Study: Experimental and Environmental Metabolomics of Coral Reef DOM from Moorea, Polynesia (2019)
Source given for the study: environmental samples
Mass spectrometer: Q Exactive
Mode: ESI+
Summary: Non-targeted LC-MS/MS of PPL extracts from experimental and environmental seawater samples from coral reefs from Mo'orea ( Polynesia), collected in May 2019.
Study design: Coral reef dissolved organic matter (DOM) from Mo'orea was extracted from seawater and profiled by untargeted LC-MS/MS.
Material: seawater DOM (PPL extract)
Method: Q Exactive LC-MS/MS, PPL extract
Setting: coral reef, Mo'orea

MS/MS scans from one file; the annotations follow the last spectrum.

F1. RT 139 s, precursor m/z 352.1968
83.0493 , 14 [C5H7O+]
85.0286 , 34 [C4H5O2+]
97.0649 , 22 [C6H9O+]
113.0598 , 16 [C6H9O2+]
143.0705 , 26 [C7H11O3+]
160.0969 , 32 [C7H14NO3+]
173.0812 , 21 [C8H13O4+]
174.1127 , 100 [C8H16NO3+]
334.1354 , 20
335.1249 , 18
F2. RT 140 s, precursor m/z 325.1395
261.1238 , 10 [C14H17N2O3+]
262.1087 , 10 [C14H16NO4+]
265.1187 , 8 [C13H17N2O4+]
279.1349 , 14 [C14H19N2O4+]
289.1189 , 14 [C15H17N2O4+]
290.1039 , 9
307.0919 , 8
307.1289 , 53 [C15H19N2O5+]
308.1112 , 19
325.1413 , 100 [precursor]
F3. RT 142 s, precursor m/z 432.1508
287.0920 , 37 [C16H15O5+]
305.1021 , 41 [C16H17O6+]
333.0973 , 76 [C17H17O7+]
351.1079 , 92 [C17H19O8+]
361.0922 , 40 [C18H17O8+]
361.1289 , 33
369.1192 , 44 [C17H21O9+]
379.1029 , 90 [C18H19O9+]
379.1404 , 38
397.1121 , 100 [C18H21O10+]
F4. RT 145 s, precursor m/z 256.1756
87.0442 , 1
89.0598 , 100 [C4H9O2+ (piece *CCOCCO)]
107.0703 , 2
133.0860 , 69 [C6H13O3+ (piece *CCOCCOCCO)]
151.0966 , 6 [C6H15O4+ (piece *OCCOCCOCCO)]
177.1123 , 9 [C8H17O4+ (piece *CCOCCOCCOCCO)]
195.1227 , 5 [C8H19O5+ (piece *OCCOCCOCCOCCO)]
238.1060 , 1
239.1490 , 75 [C10H23O6+]
F5. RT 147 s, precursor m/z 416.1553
111.0442 , 33 [C6H7O2+]
141.0549 , 40 [C7H9O3+]
159.0654 , 36 [C7H11O4+]
317.1021 , 43 [C17H17O6+]
335.1131 , 61 [C17H19O7+]
345.0971 , 37 [C18H17O7+]
353.1242 , 33 [C17H21O8+]
363.1079 , 84 [C18H19O8+]
381.1189 , 100 [C18H21O9+]
399.1313 , 41
F6. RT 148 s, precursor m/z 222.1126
99.0442 , 12 [C5H7O2+]
143.0705 , 4 [C7H11O3+]
147.0680 , 11 [C9H9NO+•]
148.0757 , 4 [C9H10NO+]
161.0836 , 8
176.1071 , 57 [C11H14NO+]
177.1127 , 5
204.1021 , 85 [C12H14NO2+]
204.1388 , 6
222.1128 , 100 [precursor]
F7. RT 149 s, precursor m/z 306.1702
114.0914 , 11 [C6H12NO+]
118.0863 , 2 [C5H12NO2+]
225.0761 , 2
253.1069 , 3
271.0813 , 3
271.1170 , 2
288.1272 , 2
288.1606 , 4 [C17H22NO3+]
289.1201 , 2
306.1708 , 100 [precursor]
F8. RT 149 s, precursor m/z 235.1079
101.0598 , 19 [C5H9O2+]
111.0441 , 37 [C6H7O2+]
113.0598 , 81 [C6H9O2+]
161.0713 , 40 [C9H9N2O+]
173.0815 , 24
175.0874 , 22 [C10H11N2O+]
203.0818 , 47 [C11H11N2O2+]
217.0999 , 23
218.1108 , 31
235.1083 , 100 [precursor]
F9. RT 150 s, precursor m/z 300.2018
87.0443 , 3
89.0599 , 100 [C4H9O2+ (piece *CCOCCO)]
114.0916 , 4
133.0861 , 58 [C6H13O3+ (piece *CCOCCOCCO)]
177.1124 , 17
195.1235 , 3
239.1497 , 4
282.0981 , 4
283.1234 , 3
283.1756 , 48 [C12H27O7+]
F10. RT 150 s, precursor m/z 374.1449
114.0914 , 30
247.0969 , 31 [C14H15O4+]
275.0917 , 47 [C15H15O5+]
293.1023 , 73 [C15H17O6+]
303.0868 , 33 [C16H15O6+]
311.1131 , 49 [C15H19O7+]
321.0975 , 80 [C16H17O7+]
321.1338 , 39
339.1081 , 100 [C16H19O8+]
357.1165 , 54
F11. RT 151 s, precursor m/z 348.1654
85.0286 , 14 [C4H5O2+]
114.0916 , 26
207.0654 , 37
224.0916 , 17
267.0878 , 17
284.1124 , 15 [C13H18NO6+]
285.0970 , 16 [C13H17O7+]
295.1192 , 16 [C15H19O6+]
313.0933 , 23
316.1394 , 100 [C14H22NO7+]
F12. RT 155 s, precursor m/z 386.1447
85.0286 , 41 [C4H5O2+]
114.0915 , 71
155.0340 , 43 [C7H7O4+]
287.0918 , 35 [C16H15O5+]
305.1028 , 52 [C16H17O6+]
323.1137 , 41 [C16H19O7+]
333.0976 , 59 [C17H17O7+]
333.1344 , 34
351.1089 , 100 [C17H19O8+]
369.1189 , 71 [C17H21O9+]

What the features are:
F1 (352.1968): Tentative composition C15H30NO8+.
F2 (325.1395): The ion is C15H21N2O6+.
F3 (432.1508): Likely formula C18H22O11 ([M+NH4]+, ion C18H26NO11+).
F4 (256.1756): C10H22O6, seen as [M+NH4]+; assigned to pentaethylene glycol, OCCOCCOCCOCCOCCO. Likely class: Organooxygen compounds.
Chance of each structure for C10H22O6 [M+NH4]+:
pentaethylene glycol, OCCOCCOCCOCCOCCO 91%
not listed 9%
F5 (416.1553): Likely formula C18H22O10 ([M+NH4]+, ion C18H26NO10+).
F6 (222.1126): The ion is C12H16NO3+.
F7 (306.1702): The ion is C17H24NO4+.
F8 (235.1079): The ion is C12H15N2O3+.
F9 (300.2018): C12H26O7, seen as [M+NH4]+; assigned to Hexaethylene glycol, OCCOCCOCCOCCOCCOCCO. Likely class: Organooxygen compounds.
Chance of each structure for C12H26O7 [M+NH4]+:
Hexaethylene glycol, OCCOCCOCCOCCOCCOCCO 95%
not listed 5%
F10 (374.1449): The ion is C16H24NO9+.
F11 (348.1654): The ion is C15H26NO8+.
F12 (386.1447): The ion is C17H24NO9+.
